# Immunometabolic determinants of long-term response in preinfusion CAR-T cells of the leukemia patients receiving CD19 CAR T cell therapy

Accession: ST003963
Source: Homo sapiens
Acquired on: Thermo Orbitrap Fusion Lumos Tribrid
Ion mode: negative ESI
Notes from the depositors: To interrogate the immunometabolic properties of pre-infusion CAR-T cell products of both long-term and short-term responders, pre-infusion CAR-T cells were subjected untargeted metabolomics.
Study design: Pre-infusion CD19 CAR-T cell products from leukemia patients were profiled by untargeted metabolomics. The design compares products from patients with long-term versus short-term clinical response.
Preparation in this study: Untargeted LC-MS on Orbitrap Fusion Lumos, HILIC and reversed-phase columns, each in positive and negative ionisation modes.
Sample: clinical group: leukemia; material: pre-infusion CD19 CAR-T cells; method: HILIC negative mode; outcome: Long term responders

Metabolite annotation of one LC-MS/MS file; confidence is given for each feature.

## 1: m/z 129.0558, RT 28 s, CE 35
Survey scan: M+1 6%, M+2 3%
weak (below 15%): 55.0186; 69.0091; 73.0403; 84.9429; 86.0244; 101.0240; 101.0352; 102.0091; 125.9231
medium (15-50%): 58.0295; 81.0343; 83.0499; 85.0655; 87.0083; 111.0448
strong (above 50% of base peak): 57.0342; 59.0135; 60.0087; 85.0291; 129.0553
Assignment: Fragments: 111.0448 C6H7O2-, 85.0655 C5H9O-, 85.0291 C4H5O2-, 83.0499 C5H7O-, 59.0135 C2H3O2-, 57.0342 C3H5O-. The ion is C6H9O3-. Estimated probability 1.00.

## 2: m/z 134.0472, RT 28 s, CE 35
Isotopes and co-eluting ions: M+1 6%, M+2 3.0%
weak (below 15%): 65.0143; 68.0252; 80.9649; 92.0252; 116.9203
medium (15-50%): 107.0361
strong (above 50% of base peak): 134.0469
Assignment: Peaks explained: 107.0361 C4H3N4-, 92.0252 C4H2N3-, 65.0143 C3HN2-. [M-H]- of C5H5N5: Adenine, Nc1nc[nH]c2ncnc1-2. Estimated probability 0.95.
Possible structures for C5H5N5 [M-H]- (probability): Adenine, Nc1nc[nH]c2ncnc1-2 0.95; something else 0.05

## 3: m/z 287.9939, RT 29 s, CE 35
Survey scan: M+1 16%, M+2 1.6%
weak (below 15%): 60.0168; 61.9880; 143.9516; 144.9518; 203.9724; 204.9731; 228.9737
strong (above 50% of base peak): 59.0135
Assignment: Unknown.

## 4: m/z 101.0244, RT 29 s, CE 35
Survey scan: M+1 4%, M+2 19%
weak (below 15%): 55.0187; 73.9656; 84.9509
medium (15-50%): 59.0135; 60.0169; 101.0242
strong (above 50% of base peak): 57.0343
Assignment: Peaks explained: 59.0135 C2H3O2-, 57.0343 C3H5O-, 55.0187 C3H3O-. The ion is C4H5O3-. Estimated probability 1.00.

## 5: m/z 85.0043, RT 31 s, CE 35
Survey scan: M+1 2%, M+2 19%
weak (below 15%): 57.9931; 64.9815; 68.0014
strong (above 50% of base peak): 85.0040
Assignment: C2HN2O2-; most likely C2H2N2O2 as [M-H]-. No structure assigned. Estimated probability 0.99.
Possible structures for C2H2N2O2 [M-H]- (probability): 1-cyano-N-hydroxyformamide, N#CC(=O)NO 0.11; Furoxan, [O-][n+]1ccno1 0.04; something else 0.85
